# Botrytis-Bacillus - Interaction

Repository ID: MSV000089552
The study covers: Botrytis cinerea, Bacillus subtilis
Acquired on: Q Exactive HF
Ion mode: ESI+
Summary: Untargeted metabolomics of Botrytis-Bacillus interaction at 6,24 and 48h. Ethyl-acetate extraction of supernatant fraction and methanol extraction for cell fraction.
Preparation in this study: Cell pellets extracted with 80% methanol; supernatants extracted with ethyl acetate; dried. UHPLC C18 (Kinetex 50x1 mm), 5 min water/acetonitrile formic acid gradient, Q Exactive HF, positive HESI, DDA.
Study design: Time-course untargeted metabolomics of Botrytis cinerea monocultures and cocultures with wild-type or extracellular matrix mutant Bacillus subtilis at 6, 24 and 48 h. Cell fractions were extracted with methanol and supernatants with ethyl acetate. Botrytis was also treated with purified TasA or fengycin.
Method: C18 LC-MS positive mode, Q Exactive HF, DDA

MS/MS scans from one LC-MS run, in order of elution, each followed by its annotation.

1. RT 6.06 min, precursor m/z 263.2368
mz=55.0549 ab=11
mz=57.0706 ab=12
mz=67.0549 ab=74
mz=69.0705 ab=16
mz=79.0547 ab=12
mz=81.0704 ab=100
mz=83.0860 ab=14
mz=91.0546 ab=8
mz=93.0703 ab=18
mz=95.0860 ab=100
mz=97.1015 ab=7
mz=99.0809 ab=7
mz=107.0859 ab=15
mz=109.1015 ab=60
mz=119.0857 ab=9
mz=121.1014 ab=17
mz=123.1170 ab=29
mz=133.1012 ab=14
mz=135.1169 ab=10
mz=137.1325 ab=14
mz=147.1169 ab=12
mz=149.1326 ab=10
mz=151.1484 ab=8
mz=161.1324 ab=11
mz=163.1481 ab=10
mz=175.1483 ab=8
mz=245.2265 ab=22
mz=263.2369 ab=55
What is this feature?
Ion formula C18H31O+; adduct and structure open.
Assigned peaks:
263.2369 C18H31O+ (precursor)
245.2265 C18H29+
175.1483 C13H19+
163.1481 C12H19+
161.1324 C12H17+
151.1484 C11H19+
149.1326 C11H17+
147.1169 C11H15+
137.1325 C10H17+
135.1169 C10H15+
133.1012 C10H13+
123.1170 C9H15+
121.1014 C9H13+
119.0857 C9H11+
109.1015 C8H13+
107.0859 C8H11+
99.0809 C6H11O+
97.1015 C7H13+
95.0860 C7H11+
93.0703 C7H9+
91.0546 C7H7+
83.0860 C6H11+
81.0704 C6H9+
79.0547 C6H7+
69.0705 C5H9+
67.0549 C5H7+
57.0706 C4H9+
55.0549 C4H7+

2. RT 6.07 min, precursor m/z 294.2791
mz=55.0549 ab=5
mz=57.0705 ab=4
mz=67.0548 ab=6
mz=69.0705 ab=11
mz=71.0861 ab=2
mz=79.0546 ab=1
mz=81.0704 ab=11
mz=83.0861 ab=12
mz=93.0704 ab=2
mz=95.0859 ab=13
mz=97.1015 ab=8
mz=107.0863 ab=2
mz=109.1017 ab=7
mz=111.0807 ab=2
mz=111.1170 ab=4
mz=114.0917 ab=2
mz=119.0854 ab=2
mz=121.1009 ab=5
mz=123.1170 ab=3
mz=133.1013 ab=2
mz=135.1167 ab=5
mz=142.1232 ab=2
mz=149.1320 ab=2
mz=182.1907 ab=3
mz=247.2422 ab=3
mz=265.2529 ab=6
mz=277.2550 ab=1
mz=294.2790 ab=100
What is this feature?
Ion formula C19H36NO+; adduct and structure open.
Assigned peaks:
294.2790 C19H36NO+ (precursor)
265.2529 C18H33O+
247.2422 C18H31+
182.1907 C12H24N+
149.1320 C11H17+
142.1232 C8H16NO+
135.1167 C10H15+
133.1013 C10H13+
123.1170 C9H15+
121.1009 C9H13+
119.0854 C9H11+
114.0917 C6H12NO+
111.1170 C8H15+
111.0807 C7H11O+
109.1017 C8H13+
107.0863 C8H11+
97.1015 C7H13+
95.0859 C7H11+
93.0704 C7H9+
83.0861 C6H11+
81.0704 C6H9+
79.0546 C6H7+
71.0861 C5H11+
69.0705 C5H9+
67.0548 C5H7+
57.0705 C4H9+
55.0549 C4H7+

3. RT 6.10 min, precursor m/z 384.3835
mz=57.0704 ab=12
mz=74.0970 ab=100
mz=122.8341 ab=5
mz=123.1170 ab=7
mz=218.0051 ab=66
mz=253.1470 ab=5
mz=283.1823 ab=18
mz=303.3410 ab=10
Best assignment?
Ion formula C24H50NO2+; adduct and structure open.
Candidates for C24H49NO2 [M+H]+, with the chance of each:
pentadecyl 5-(diethylamino)pentanoate, CCCCCCCCCCCCCCCOC(=O)CCCCN(CC)CC (9%)
20-(butylamino)icosanoic acid, CCCCNCCCCCCCCCCCCCCCCCCCC(=O)O (4%)
not listed (87%)
Assigned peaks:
123.1170 C9H15+
74.0970 C4H12N+
57.0704 C4H9+

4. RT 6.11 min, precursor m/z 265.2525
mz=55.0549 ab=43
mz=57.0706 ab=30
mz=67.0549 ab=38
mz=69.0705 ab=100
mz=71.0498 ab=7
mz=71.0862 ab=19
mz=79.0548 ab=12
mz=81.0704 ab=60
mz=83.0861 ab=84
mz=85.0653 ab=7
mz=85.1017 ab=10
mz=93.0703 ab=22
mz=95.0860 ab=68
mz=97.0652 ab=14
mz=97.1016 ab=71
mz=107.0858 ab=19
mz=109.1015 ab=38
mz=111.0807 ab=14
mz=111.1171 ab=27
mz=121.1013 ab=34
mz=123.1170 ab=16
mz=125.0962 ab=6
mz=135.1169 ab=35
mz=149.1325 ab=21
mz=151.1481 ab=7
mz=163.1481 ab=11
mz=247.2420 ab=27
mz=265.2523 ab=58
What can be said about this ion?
Ion formula C18H33O+; adduct and structure open.
Assigned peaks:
265.2523 C18H33O+ (precursor)
247.2420 C18H31+
163.1481 C12H19+
151.1481 C11H19+
149.1325 C11H17+
135.1169 C10H15+
125.0962 C8H13O+
123.1170 C9H15+
121.1013 C9H13+
111.1171 C8H15+
111.0807 C7H11O+
109.1015 C8H13+
107.0858 C8H11+
97.1016 C7H13+
97.0652 C6H9O+
95.0860 C7H11+
93.0703 C7H9+
85.1017 C6H13+
85.0653 C5H9O+
83.0861 C6H11+
81.0704 C6H9+
79.0548 C6H7+
71.0862 C5H11+
71.0498 C4H7O+
69.0705 C5H9+
67.0549 C5H7+
57.0706 C4H9+
55.0549 C4H7+

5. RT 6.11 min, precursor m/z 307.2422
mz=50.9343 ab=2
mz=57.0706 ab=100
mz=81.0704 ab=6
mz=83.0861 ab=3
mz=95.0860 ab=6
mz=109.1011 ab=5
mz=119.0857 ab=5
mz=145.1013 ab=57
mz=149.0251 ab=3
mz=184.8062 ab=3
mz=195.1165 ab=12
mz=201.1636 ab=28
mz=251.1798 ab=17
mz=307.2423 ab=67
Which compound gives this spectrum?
Ion formula C23H31+; adduct and structure open.
Assigned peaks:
307.2423 C23H31+ (precursor)
251.1798 C19H23+
201.1636 C15H21+
195.1165 C15H15+
145.1013 C11H13+
119.0857 C9H11+
109.1011 C8H13+
95.0860 C7H11+
81.0704 C6H9+
57.0706 C4H9+

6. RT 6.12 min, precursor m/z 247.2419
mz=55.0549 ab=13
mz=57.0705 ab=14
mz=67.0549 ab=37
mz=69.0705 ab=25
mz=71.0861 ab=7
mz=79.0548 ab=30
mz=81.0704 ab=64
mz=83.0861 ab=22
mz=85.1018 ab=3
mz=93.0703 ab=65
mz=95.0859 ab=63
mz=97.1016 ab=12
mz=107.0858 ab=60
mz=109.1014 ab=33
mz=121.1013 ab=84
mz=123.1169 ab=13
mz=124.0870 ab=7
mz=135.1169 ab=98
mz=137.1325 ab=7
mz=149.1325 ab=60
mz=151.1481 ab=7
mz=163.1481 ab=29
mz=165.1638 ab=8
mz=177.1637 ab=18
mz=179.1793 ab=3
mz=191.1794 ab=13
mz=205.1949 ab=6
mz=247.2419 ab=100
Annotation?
Ion formula C18H31+; adduct and structure open.
Assigned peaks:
247.2419 C18H31+ (precursor)
205.1949 C15H25+
191.1794 C14H23+
177.1637 C13H21+
165.1638 C12H21+
163.1481 C12H19+
151.1481 C11H19+
149.1325 C11H17+
137.1325 C10H17+
135.1169 C10H15+
123.1169 C9H15+
121.1013 C9H13+
109.1014 C8H13+
107.0858 C8H11+
97.1016 C7H13+
95.0859 C7H11+
93.0703 C7H9+
83.0861 C6H11+
81.0704 C6H9+
79.0548 C6H7+
71.0861 C5H11+
69.0705 C5H9+
67.0549 C5H7+
57.0705 C4H9+
55.0549 C4H7+

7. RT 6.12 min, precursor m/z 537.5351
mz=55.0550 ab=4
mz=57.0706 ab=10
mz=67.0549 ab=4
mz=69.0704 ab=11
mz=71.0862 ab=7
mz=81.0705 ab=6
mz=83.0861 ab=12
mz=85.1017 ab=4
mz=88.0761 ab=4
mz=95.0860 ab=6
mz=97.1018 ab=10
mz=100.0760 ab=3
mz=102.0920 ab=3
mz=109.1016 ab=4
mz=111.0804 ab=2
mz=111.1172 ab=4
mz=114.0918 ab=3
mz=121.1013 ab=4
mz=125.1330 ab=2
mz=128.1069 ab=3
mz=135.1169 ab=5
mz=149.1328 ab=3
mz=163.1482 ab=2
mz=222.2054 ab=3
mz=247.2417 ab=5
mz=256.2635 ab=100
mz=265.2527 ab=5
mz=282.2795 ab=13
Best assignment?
Ion formula C34H69N2O2+; adduct and structure open.
Assigned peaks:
282.2795 C18H36NO+
265.2527 C18H33O+
256.2635 C16H34NO+
247.2417 C18H31+
135.1169 C10H15+
121.1013 C9H13+
97.1018 C7H13+
95.0860 C7H11+
83.0861 C6H11+
81.0705 C6H9+
71.0862 C5H11+
69.0704 C5H9+
57.0706 C4H9+

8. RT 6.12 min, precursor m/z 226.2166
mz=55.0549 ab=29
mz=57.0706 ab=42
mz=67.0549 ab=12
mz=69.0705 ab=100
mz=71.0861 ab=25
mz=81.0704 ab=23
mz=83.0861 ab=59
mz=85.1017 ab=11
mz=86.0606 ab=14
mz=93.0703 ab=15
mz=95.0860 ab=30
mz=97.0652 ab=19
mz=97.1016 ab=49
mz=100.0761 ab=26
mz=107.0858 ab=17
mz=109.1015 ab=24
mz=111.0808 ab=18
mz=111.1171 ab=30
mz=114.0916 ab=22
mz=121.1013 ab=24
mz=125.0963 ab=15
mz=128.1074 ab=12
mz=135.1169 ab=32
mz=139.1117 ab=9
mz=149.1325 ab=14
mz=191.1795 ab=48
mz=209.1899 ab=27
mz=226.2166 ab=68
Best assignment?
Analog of FA 18:1 amide; mass difference -56.0626, -C4H8. Likely C14H27NO, observed as [M+H]+. Reads as C4H8 fewer (shorter chain).
Assigned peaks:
226.2166 C14H28NO+ (precursor)
209.1899 C14H25O+
191.1795 C14H23+
149.1325 C11H17+
139.1117 C9H15O+
128.1074 C7H14NO+
125.0963 C8H13O+
121.1013 C9H13+
114.0916 C6H12NO+
111.1171 C8H15+
111.0808 C7H11O+
109.1015 C8H13+
107.0858 C8H11+
100.0761 C5H10NO+
97.1016 C7H13+
97.0652 C6H9O+
95.0860 C7H11+
93.0703 C7H9+
86.0606 C4H8NO+
85.1017 C6H13+
83.0861 C6H11+
81.0704 C6H9+
71.0861 C5H11+
69.0705 C5H9+
67.0549 C5H7+
57.0706 C4H9+
55.0549 C4H7+

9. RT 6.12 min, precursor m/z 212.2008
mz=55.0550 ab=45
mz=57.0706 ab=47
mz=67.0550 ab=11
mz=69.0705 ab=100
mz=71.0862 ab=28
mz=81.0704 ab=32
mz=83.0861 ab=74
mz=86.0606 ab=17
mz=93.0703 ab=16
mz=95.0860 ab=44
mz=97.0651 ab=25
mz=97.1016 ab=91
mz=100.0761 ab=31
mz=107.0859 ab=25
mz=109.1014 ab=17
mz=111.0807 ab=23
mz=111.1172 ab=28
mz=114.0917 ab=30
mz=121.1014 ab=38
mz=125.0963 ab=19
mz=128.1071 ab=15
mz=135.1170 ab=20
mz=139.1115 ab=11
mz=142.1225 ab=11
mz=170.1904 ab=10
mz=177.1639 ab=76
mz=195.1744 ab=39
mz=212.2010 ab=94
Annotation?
Ion formula C13H26NO+; adduct and structure open.
Assigned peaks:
212.2010 C13H26NO+ (precursor)
195.1744 C13H23O+
177.1639 C13H21+
170.1904 C11H24N+
142.1225 C8H16NO+
139.1115 C9H15O+
135.1170 C10H15+
128.1071 C7H14NO+
125.0963 C8H13O+
114.0917 C6H12NO+
111.1172 C8H15+
111.0807 C7H11O+
109.1014 C8H13+
107.0859 C8H11+
100.0761 C5H10NO+
97.1016 C7H13+
97.0651 C6H9O+
95.0860 C7H11+
93.0703 C7H9+
86.0606 C4H8NO+
83.0861 C6H11+
81.0704 C6H9+
71.0862 C5H11+
69.0705 C5H9+
67.0550 C5H7+
57.0706 C4H9+
55.0550 C4H7+

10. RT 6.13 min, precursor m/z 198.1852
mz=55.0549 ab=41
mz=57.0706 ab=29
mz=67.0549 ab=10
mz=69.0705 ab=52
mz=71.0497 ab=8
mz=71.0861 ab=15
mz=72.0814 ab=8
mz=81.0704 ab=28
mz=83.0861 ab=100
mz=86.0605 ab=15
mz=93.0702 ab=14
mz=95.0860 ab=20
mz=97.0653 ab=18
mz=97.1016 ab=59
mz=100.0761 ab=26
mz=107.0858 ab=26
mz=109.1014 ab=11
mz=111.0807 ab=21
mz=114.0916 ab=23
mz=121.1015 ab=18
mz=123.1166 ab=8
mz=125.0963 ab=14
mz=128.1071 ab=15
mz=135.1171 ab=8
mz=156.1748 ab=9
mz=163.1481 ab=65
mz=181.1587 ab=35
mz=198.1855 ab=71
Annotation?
Ion formula C12H24NO+; adduct and structure open.
Candidates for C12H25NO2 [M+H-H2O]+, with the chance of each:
3-hydroxydodecanamide, CCCCCCCCCC(O)CC(N)=O (7%)
CCCCCCC(O)CCCCC(N)=O (in silico) (3%)
not listed (90%)
Assigned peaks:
198.1855 C12H24NO+ (precursor)
181.1587 C12H21O+
163.1481 C12H19+
156.1748 C10H22N+
135.1171 C10H15+
128.1071 C7H14NO+
125.0963 C8H13O+
123.1166 C9H15+
121.1015 C9H13+
114.0916 C6H12NO+
111.0807 C7H11O+
109.1014 C8H13+
107.0858 C8H11+
100.0761 C5H10NO+
97.1016 C7H13+
97.0653 C6H9O+
95.0860 C7H11+
93.0702 C7H9+
86.0605 C4H8NO+
83.0861 C6H11+
81.0704 C6H9+
72.0814 C4H10N+
71.0861 C5H11+
71.0497 C4H7O+
69.0705 C5H9+
67.0549 C5H7+
57.0706 C4H9+
55.0549 C4H7+

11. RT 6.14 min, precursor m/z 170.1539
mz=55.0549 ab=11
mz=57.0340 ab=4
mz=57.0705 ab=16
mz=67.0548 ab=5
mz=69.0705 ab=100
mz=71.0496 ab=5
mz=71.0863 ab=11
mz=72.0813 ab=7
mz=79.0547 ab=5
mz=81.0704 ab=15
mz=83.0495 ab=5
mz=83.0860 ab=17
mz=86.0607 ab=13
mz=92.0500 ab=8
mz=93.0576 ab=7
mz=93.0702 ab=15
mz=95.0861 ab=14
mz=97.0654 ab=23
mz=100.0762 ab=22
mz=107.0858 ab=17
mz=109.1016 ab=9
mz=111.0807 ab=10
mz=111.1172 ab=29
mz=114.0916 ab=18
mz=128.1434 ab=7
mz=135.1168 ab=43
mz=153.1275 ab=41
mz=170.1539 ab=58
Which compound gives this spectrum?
Ion formula C10H20NO+; adduct and structure open.
Assigned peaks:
170.1539 C10H20NO+ (precursor)
153.1275 C10H17O+
135.1168 C10H15+
128.1434 C8H18N+
114.0916 C6H12NO+
111.1172 C8H15+
111.0807 C7H11O+
109.1016 C8H13+
107.0858 C8H11+
100.0762 C5H10NO+
97.0654 C6H9O+
95.0861 C7H11+
93.0702 C7H9+
86.0607 C4H8NO+
83.0860 C6H11+
83.0495 C5H7O+
81.0704 C6H9+
79.0547 C6H7+
72.0813 C4H10N+
71.0863 C5H11+
71.0496 C4H7O+
69.0705 C5H9+
67.0548 C5H7+
57.0705 C4H9+
55.0549 C4H7+

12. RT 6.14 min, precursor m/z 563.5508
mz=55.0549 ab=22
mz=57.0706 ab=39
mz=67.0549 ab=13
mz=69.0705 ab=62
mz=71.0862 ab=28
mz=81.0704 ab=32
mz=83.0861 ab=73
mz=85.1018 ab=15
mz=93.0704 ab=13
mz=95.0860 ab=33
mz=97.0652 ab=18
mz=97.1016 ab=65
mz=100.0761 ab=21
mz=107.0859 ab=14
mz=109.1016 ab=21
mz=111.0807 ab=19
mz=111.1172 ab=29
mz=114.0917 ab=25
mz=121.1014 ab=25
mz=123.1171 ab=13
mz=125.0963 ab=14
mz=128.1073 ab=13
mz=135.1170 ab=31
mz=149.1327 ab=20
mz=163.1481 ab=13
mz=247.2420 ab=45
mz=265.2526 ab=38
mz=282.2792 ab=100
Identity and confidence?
Ion formula C36H71N2O2+; adduct and structure open.
Assigned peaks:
282.2792 C18H36NO+
265.2526 C18H33O+
247.2420 C18H31+
163.1481 C12H19+
149.1327 C11H17+
135.1170 C10H15+
128.1073 C7H14NO+
125.0963 C8H13O+
123.1171 C9H15+
121.1014 C9H13+
114.0917 C6H12NO+
111.1172 C8H15+
111.0807 C7H11O+
109.1016 C8H13+
107.0859 C8H11+
100.0761 C5H10NO+
97.1016 C7H13+
97.0652 C6H9O+
95.0860 C7H11+
93.0704 C7H9+
85.1018 C6H13+
83.0861 C6H11+
81.0704 C6H9+
71.0862 C5H11+
69.0705 C5H9+
67.0549 C5H7+
57.0706 C4H9+
55.0549 C4H7+

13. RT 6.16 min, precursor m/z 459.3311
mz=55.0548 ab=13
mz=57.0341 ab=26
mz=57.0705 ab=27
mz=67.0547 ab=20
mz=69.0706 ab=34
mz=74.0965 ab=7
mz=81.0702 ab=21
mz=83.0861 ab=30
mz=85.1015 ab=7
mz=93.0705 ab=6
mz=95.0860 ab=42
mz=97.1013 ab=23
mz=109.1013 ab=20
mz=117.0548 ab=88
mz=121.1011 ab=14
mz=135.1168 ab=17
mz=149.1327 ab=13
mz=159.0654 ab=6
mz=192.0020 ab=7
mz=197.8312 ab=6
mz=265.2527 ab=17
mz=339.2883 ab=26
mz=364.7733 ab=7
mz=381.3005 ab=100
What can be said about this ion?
Likely formula C25H46O7 ([M+H]+, ion C25H47O7+).
Candidates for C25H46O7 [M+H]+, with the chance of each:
CCCCCCCCCCCCCCCC(CC(=O)OC(CO)COC(C)=O)OC(C)=O (9%)
not listed (91%)
Assigned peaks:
381.3005 C23H41O4+
265.2527 C18H33O+
159.0654 C7H11O4+
149.1327 C11H17+
135.1168 C10H15+
121.1011 C9H13+
117.0548 C5H9O3+
109.1013 C8H13+
97.1013 C7H13+
95.0860 C7H11+
93.0705 C7H9+
85.1015 C6H13+
83.0861 C6H11+
81.0702 C6H9+
69.0706 C5H9+
67.0547 C5H7+
57.0705 C4H9+
57.0341 C3H5O+
55.0548 C4H7+

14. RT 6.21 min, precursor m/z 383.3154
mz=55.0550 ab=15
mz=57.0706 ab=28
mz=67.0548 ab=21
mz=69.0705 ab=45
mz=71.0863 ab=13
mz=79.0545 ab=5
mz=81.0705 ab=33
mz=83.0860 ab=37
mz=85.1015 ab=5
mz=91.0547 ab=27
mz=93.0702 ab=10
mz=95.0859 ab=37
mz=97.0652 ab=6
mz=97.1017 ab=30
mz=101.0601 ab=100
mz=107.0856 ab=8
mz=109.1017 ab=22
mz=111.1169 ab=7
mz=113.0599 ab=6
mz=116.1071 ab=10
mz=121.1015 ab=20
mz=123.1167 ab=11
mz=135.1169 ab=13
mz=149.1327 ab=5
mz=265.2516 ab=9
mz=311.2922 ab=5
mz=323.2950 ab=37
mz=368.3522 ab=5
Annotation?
Likely formula C23H42O4 ([M+H]+, ion C23H43O4+).
Assigned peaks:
323.2950 C21H39O2+
149.1327 C11H17+
135.1169 C10H15+
123.1167 C9H15+
121.1015 C9H13+
113.0599 C6H9O2+
111.1169 C8H15+
109.1017 C8H13+
107.0856 C8H11+
101.0601 C5H9O2+
97.1017 C7H13+
97.0652 C6H9O+
95.0859 C7H11+
93.0702 C7H9+
91.0547 C7H7+
85.1015 C6H13+
83.0860 C6H11+
81.0705 C6H9+
79.0545 C6H7+
71.0863 C5H11+
69.0705 C5H9+
67.0548 C5H7+
57.0706 C4H9+
55.0550 C4H7+

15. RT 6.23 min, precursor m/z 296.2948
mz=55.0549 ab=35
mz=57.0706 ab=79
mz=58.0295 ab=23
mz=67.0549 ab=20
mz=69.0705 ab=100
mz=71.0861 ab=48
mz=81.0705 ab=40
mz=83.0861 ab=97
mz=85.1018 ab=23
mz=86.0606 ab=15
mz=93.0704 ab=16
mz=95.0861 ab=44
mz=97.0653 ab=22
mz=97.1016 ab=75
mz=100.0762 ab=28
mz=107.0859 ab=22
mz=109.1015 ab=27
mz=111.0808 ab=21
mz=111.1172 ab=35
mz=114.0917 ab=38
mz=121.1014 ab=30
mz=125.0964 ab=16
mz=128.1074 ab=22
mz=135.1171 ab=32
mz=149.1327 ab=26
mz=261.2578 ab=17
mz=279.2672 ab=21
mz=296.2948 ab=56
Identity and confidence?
Ion formula C19H38NO+; adduct and structure open.
Assigned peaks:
296.2948 C19H38NO+ (precursor)
261.2578 C19H33+
149.1327 C11H17+
135.1171 C10H15+
128.1074 C7H14NO+
125.0964 C8H13O+
121.1014 C9H13+
114.0917 C6H12NO+
111.1172 C8H15+
111.0808 C7H11O+
109.1015 C8H13+
107.0859 C8H11+
100.0762 C5H10NO+
97.1016 C7H13+
97.0653 C6H9O+
95.0861 C7H11+
93.0704 C7H9+
86.0606 C4H8NO+
85.1018 C6H13+
83.0861 C6H11+
81.0705 C6H9+
71.0861 C5H11+
69.0705 C5H9+
67.0549 C5H7+
58.0295 C2H4NO+
57.0706 C4H9+
55.0549 C4H7+

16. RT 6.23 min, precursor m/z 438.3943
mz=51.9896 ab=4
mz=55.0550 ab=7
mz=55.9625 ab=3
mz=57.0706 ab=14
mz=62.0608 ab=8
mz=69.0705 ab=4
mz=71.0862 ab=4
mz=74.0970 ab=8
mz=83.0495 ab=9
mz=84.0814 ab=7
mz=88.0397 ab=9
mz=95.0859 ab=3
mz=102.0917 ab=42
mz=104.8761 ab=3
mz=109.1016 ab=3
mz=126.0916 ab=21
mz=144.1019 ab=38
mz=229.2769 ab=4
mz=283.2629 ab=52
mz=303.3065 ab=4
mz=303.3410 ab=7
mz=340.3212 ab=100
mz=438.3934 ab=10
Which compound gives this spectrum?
Ion formula probably C27H52NO3+.
Candidates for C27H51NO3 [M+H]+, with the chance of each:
CCCCCCCCCCCCCCCC(=O)OCCN1C(C)(C)CC(=O)CC1(C)C (in silico) (13%)
not listed (87%)
Assigned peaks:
438.3934 C27H52NO3+ (precursor)
340.3212 C21H42NO2+
283.2629 C18H35O2+
144.1019 C7H14NO2+
126.0916 C7H12NO+
102.0917 C5H12NO+
88.0397 C3H6NO2+
84.0814 C5H10N+
83.0495 C5H7O+
74.0970 C4H12N+
71.0862 C5H11+
69.0705 C5H9+
62.0608 C2H8NO+
57.0706 C4H9+
55.0550 C4H7+

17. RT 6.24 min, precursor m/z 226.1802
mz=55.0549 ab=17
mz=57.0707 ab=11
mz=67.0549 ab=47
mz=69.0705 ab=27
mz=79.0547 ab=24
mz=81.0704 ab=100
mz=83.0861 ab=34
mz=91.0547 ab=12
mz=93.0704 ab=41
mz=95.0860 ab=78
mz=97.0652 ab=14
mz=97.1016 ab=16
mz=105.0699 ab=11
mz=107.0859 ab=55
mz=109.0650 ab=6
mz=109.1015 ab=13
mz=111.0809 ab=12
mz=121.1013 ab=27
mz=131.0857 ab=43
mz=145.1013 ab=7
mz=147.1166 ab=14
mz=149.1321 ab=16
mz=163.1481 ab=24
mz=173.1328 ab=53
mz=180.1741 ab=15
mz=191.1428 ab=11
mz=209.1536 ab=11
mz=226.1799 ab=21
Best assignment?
Ion formula C13H24NO2+; adduct and structure open.
Assigned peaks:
226.1799 C13H24NO2+ (precursor)
209.1536 C13H21O2+
191.1428 C13H19O+
180.1741 C12H22N+
173.1328 C13H17+
163.1481 C12H19+
149.1321 C11H17+
147.1166 C11H15+
145.1013 C11H13+
131.0857 C10H11+
121.1013 C9H13+
111.0809 C7H11O+
109.1015 C8H13+
109.0650 C7H9O+
107.0859 C8H11+
105.0699 C8H9+
97.1016 C7H13+
97.0652 C6H9O+
95.0860 C7H11+
93.0704 C7H9+
91.0547 C7H7+
83.0861 C6H11+
81.0704 C6H9+
79.0547 C6H7+
69.0705 C5H9+
67.0549 C5H7+
57.0707 C4H9+
55.0549 C4H7+

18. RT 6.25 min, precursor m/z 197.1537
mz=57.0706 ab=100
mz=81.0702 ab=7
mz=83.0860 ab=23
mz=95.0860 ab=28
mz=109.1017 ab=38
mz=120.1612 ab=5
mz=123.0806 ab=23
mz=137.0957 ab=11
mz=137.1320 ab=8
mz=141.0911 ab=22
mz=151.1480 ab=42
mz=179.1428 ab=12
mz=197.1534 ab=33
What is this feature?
Likely formula C12H20O2 ([M+H]+, ion C12H21O2+).
Candidates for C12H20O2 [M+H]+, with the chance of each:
3,4,5-Trimethyl-5-pentyl-5H-furan-2-one, CCCCCC1(C)OC(=O)C(C)=C1C (5%)
5-(2,2-dimethylpropyl)-2,2,4-trimethylfuran-3-one, CC1=C(CC(C)(C)C)OC(C)(C)C1=O (4%)
2,4-ditert-butyl-2H-furan-5-one, CC(C)(C)C1=CC(C(C)(C)C)OC1=O (3%)
2,3-ditert-butyl-2H-furan-5-one, CC(C)(C)C1=CC(=O)OC1C(C)(C)C (3%)
not listed (85%)
Assigned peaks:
197.1534 C12H21O2+ (precursor)
179.1428 C12H19O+
151.1480 C11H19+
141.0911 C8H13O2+
137.1320 C10H17+
137.0957 C9H13O+
123.0806 C8H11O+
109.1017 C8H13+
95.0860 C7H11+
83.0860 C6H11+
81.0702 C6H9+
57.0706 C4H9+

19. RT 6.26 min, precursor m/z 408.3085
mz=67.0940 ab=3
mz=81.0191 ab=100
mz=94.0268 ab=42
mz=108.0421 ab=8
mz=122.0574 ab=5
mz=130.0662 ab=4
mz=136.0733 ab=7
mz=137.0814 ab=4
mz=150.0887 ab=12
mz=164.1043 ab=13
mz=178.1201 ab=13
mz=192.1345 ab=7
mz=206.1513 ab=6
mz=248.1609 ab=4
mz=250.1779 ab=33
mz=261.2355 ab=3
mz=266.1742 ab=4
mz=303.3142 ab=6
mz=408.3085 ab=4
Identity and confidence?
Unknown.

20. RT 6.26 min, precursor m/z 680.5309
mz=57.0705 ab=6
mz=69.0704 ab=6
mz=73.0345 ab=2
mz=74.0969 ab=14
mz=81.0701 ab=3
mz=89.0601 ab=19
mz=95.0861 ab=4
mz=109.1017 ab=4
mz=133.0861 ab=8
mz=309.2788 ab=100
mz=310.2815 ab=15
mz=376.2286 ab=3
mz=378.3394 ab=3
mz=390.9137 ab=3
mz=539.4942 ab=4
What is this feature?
Likely formula C36H70O10 ([M+NH4]+, ion C36H74NO10+).
Candidates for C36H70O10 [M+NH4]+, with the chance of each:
CCCCCCCCC=CCCCCCCCC(=O)OCCOCCOCCOCCOCCOCCOCCOCCOCC (in silico) (20%)
not listed (80%)
Assigned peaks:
309.2788 C20H37O2+
95.0861 C7H11+
69.0704 C5H9+
57.0705 C4H9+

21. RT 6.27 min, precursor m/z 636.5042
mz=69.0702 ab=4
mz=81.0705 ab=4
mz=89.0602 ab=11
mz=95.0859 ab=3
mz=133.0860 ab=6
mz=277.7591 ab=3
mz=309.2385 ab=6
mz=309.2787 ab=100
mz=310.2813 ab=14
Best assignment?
Likely formula C34H66O9 ([M+NH4]+, ion C34H70NO9+).
Candidates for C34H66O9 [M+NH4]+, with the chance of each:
CCCCCCCCC=CCCCCCCCC(=O)OCCOCCOCCOCCOCCOCCOCCOCC (in silico) (20%)
not listed (80%)
Assigned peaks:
309.2787 C20H37O2+
81.0705 C6H9+
69.0702 C5H9+

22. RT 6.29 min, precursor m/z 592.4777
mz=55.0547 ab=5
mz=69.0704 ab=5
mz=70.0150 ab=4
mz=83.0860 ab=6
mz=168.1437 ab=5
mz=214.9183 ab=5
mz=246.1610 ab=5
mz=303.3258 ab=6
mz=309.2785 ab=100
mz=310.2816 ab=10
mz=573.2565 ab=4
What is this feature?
Likely formula C32H62O8 ([M+NH4]+, ion C32H66NO8+).
Candidates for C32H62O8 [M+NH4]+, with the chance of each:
CCCCCCCCC=CCCCCCCCC(=O)OCCOCCOCCOCCOCCOCCOCC (in silico) (20%)
not listed (80%)
Assigned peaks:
309.2785 C20H37O2+
83.0860 C6H11+
69.0704 C5H9+
55.0547 C4H7+
